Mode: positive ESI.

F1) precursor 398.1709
70.065 111 C4H8N+
116.070 16
130.065 86 C9H8N+
227.118 999 C14H15N2O+
228.121 61
255.113 919 C15H15N2O2+
256.116 70
283.107 227 C16H15N2O3+
284.111 18
398.171 37 precursor
Annotation: Likely formula C21H23N3O5 ([M+H]+, ion C21H24N3O5+). Likely class: Carboxylic acids and derivatives. Estimated probability 0.95. RT = 203 s

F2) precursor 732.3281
85.028 999 C4H5O2+
97.028 547 C5H5O2+
127.039 520 C6H7O3+
133.101 158
145.049 410 C6H9O4+
147.117 291 C11H15+
193.122 506 C12H17O2+
211.133 367 C12H19O3+
229.143 192 C12H21O4+
373.186 381 C18H29O8+
Annotation: Likely formula C30H50O19 ([M+NH4]+, ion C30H54NO19+). Estimated probability 0.95. RT = 203 s

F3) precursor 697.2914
69.034 208 C4H5O+
85.028 999 C4H5O2+
89.060 248 C4H9O2+
97.028 556 C5H5O2+
127.039 647 C6H7O3+
133.101 193
145.049 429 C6H9O4+
147.117 367 C11H15+
193.122 595 C12H17O2+
211.133 383 C12H19O3+
Annotation: Tentative composition C30H49O18+. Estimated probability 0.50. RT = 208 s

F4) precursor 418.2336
72.081 165 C4H10N+
166.086 150 C9H12NO2+
193.097 487 C10H13N2O2+
249.159 300 C14H21N2O2+
293.149 195 C15H21N2O4+
294.157 999 C15H22N2O4+•
295.160 83
301.154 87 C17H21N2O3+
319.165 223 C17H23N2O4+
418.233 528 precursor
Annotation: C22H32N3O5+ fits the precursor and fragments; [M+H]+ of C22H31N3O5. Structure not assigned. RT = 209 s

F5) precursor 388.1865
89.060 45
130.065 198 C9H8N+
156.081 41 C11H10N+
183.092 140 C12H11N2+
184.076 999 C12H10NO+
185.079 57
188.071 48 C11H10NO2+
229.097 599 C13H13N2O2+
230.101 37
388.187 52 precursor
Annotation: Formula only (level 4): C20H25N3O5, [M+H]+. RT = 211 s

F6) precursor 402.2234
58.066 117 C3H8N+
72.081 87 C4H10N+
144.102 110 C7H14NO2+
155.118 77 C8H15N2O+
167.118 109 C9H15N2O+
197.128 264 C10H17N2O2+
199.107 83 C9H15N2O3+
213.123 101 C10H17N2O3+
243.134 999 C11H19N2O4+
257.149 212 C12H21N2O4+
Annotation: Composition C18H32N3O7+; not identified further. Likely class: Carboxylic acids and derivatives. Estimated probability 0.98. RT = 215 s

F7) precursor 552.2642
69.034 263 C4H5O+
85.028 852 C4H5O2+
96.044 399
97.028 999 C5H5O2+
127.039 768 C6H7O3+
145.049 341 C6H9O4+
147.117 511 C11H15+
162.076 237 C6H12NO4+
193.122 645 C12H17O2+
211.133 369 C12H19O3+
Annotation: Composition C24H42NO13+; not identified further. Estimated probability 1.00. RT = 217 s

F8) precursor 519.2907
84.081 999 C5H10N+
89.060 204 C4H9O2+
128.071 237 C6H10NO2+
130.086 118 C6H12NO2+
133.086 105
164.107 259 C10H14NO+
176.107 119 C11H14NO+
225.123 161 C11H17N2O3+
435.249 393 C23H35N2O6+
465.259 154 C24H37N2O7+
Annotation: Likely formula C24H42N2O10 ([M+H]+, ion C24H43N2O10+). Likely class: Carboxylic acids and derivatives. Estimated probability 0.92. RT = 219 s

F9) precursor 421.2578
89.060 217
93.070 197 C7H9+
241.122 299
321.220 342 C23H29O+
331.205 215 C24H27O+
339.232 272 C23H31O2+
349.216 828 C24H29O2+
367.227 999 C24H31O3+
385.237 892 C24H33O4+
403.248 931 C24H35O5+
Annotation: Composition C24H37O6+; not identified further. Likely class: Steroids and steroid derivatives. Estimated probability 1.00. RT = 222 s

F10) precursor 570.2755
69.034 305 C4H5O+
85.028 850 C4H5O2+
97.028 787 C5H5O2+
127.039 999 C6H7O3+
145.049 539 C6H9O4+
147.117 654 C11H15+
193.122 739 C12H17O2+
211.133 512 C12H19O3+
229.143 213 C12H21O4+
373.186 234 C18H29O8+
Annotation: Likely formula C24H40O14 ([M+NH4]+, ion C24H44NO14+). Estimated probability 0.99. RT = 224 s

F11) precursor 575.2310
87.044 98 C4H7O2+
89.060 283 C4H9O2+
103.039 122 C4H7O3+
133.086 138
203.053 206 C6H12NaO6+
347.094 74 C12H20NaO10+
365.106 380 C12H22NaO11+
395.167 229 C18H28NaO8+
515.210 54 C22H36NaO12+
575.230 999 precursor
Annotation: Likely formula C24H40O14 ([M+Na]+, ion C24H40NaO14+). Estimated probability 0.94. RT = 224 s

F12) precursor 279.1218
97.065 307 C6H9O+
141.055 795 C7H9O3+
149.060 306 C9H9O2+
193.049 452 C10H9O4+
204.043 420
215.107 960 C14H15O2+
233.117 719 C14H17O3+
243.101 788 C15H15O3+
261.111 999 C15H17O4+
279.122 758 precursor
Annotation: Best formula C15H18O5 as [M+H]+; not identified further. RT = 225 s

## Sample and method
Organism or sample type: Homo sapiens
Instrument: Q Exactive
Study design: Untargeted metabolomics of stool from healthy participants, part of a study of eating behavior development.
Run details: method: C18 RP-UHPLC, Q Exactive, positive mode; extract: ethanol-water (9:1); clinical group: healthy; material: stool
Study: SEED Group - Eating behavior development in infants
